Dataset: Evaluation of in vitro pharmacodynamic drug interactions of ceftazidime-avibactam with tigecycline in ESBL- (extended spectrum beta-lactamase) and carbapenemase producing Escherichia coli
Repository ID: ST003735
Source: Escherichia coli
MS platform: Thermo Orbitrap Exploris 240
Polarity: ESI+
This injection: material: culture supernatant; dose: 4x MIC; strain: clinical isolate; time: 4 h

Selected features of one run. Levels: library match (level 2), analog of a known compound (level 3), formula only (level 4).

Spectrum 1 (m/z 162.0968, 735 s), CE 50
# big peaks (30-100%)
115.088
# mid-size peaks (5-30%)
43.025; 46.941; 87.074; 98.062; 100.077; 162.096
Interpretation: Not annotated.

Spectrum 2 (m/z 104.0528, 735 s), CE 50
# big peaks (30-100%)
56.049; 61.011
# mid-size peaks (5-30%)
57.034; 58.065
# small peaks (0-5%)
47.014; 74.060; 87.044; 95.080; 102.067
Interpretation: Ion formula C4H10NS+; adduct and structure open. Possibly formed in the source. Estimated probability 1.00.

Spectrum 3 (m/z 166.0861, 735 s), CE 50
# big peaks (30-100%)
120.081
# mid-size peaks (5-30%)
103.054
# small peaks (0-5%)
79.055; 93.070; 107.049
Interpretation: [M+H]+ of Phenylalanine (C9H11NO2); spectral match. C(N)(Cc1ccccc1)C(=O)O

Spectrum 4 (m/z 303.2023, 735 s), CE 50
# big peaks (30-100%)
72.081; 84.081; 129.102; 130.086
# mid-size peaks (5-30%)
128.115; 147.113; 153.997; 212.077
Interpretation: C13H27N4O4+; most likely C13H26N4O4 as [M+H]+. No structure assigned. Estimated probability 0.98.
Chance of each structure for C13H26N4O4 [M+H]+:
  Lys-Val-Gly, CC(C)C(NC(=O)C(N)CCCCN)C(=O)NCC(=O)O: 0.10
  glycylvalyllysine, CC(C)C(NC(=O)CN)C(=O)NC(CCCCN)C(=O)O: 0.09
  none of these: 0.81

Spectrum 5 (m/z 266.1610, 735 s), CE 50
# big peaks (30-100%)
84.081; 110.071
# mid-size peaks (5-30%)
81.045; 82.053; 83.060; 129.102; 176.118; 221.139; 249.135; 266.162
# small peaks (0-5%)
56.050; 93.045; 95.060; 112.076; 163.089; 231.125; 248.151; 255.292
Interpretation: Ion formula C12H20N5O2+; adduct and structure open. Estimated probability 0.95.

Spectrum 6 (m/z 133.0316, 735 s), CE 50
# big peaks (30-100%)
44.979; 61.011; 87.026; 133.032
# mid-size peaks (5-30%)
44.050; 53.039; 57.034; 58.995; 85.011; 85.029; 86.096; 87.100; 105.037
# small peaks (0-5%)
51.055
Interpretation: Ion formula C5H9O2S+; adduct and structure open. Estimated probability 1.00.

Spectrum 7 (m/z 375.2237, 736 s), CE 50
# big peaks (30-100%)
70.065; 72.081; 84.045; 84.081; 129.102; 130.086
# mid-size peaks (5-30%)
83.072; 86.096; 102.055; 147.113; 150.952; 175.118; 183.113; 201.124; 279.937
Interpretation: C16H31N4O6+; most likely C16H30N4O6 as [M+H]+. No structure assigned. Estimated probability 0.99.
Chance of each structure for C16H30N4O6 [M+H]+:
  glutamylvalyllysine, CC(C)C(NC(=O)C(N)CCC(=O)O)C(=O)NC(CCCCN)C(=O)O: 0.53
  none of these: 0.47

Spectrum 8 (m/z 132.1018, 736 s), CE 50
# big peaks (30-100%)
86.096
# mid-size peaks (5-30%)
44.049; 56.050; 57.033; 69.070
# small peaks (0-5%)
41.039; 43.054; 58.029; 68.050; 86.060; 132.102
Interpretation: Formula C6H13NO2, ion [M+H]+. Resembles Leucine (CC(C)CC(N)C(=O)O) but not peak for peak; possibly an isomer. The isomer Norleucine (CCCCC(N)C(=O)O) fits about as well.

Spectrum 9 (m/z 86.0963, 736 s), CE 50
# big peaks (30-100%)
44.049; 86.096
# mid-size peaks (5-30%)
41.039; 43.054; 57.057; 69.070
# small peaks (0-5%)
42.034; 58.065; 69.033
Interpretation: Ion formula C5H12N+; adduct and structure open. Possibly formed in the source. Estimated probability 1.00.

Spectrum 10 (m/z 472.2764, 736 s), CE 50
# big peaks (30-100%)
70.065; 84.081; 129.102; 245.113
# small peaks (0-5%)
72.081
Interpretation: Ion formula C21H38N5O7+; adduct and structure open. Estimated probability 1.00.

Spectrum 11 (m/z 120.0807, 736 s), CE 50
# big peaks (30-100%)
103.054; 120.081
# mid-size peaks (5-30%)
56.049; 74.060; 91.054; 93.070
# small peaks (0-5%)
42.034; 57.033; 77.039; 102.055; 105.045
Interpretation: Ion formula C8H10N+; adduct and structure open. Possibly formed in the source. Estimated probability 1.00.

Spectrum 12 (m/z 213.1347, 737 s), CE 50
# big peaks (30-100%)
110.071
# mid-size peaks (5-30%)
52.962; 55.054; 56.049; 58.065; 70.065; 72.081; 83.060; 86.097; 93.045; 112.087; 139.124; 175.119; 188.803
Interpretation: C9H17N4O2+; most likely C9H16N4O2 as [M+H]+. No structure assigned. Estimated probability 0.92.
Chance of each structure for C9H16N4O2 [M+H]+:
  3-aminopropyl (2S)-2-amino-3-(1H-imidazol-5-yl)propanoate, NCCCOC(=O)C(N)Cc1cnc[nH]1: 0.13
  NC(Cc1cnc[nH]1)C(=O)NCCCO (in silico): 0.06
  none of these: 0.81

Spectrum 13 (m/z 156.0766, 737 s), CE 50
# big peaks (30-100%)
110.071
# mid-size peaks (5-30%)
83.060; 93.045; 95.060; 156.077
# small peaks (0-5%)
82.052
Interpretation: Level 2: histidine | C6H9N3O2 | [M+H]+ | NC(Cc1cnc[nH]1)C(=O)O

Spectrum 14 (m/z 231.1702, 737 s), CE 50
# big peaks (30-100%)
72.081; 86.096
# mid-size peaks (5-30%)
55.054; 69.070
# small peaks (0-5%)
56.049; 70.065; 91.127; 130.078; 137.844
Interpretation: C11H23N2O3+; most likely C11H22N2O3 as [M+H]+. No structure assigned. Estimated probability 0.97.

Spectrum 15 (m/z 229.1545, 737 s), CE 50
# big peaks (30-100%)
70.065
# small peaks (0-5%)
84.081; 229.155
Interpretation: Ion formula C11H21N2O3+; adduct and structure open. Estimated probability 0.96.
Chance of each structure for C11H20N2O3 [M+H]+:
  Pro-ile, CCC(C)C(NC(=O)C1CCCN1)C(=O)O: 0.10
  none of these: 0.90

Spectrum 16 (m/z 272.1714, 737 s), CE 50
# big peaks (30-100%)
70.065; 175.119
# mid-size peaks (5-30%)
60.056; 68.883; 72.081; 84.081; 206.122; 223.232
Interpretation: C11H22N5O3+; most likely C11H21N5O3 as [M+H]+. No structure assigned. Estimated probability 0.97.
Chance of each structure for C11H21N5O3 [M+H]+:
  Prolylarginine, N=C(N)NCCCC(NC(=O)C1CCCN1)C(=O)O: 0.06
  NC(N)=NCCCC(N)C(=O)N1CCCC1C(=O)O: 0.04
  none of these: 0.90

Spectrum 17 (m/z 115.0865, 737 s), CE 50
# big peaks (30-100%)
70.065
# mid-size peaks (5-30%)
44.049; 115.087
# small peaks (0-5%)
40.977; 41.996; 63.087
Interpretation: Ion formula C5H11N2O+; adduct and structure open. Possibly formed in the source. Estimated probability 1.00.

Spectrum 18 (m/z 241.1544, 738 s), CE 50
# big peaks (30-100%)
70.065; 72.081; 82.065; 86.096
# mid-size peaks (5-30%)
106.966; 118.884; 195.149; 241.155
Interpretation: Ion formula C12H21N2O3+; adduct and structure open. Likely class: Carboxylic acids and derivatives. Estimated probability 1.00.
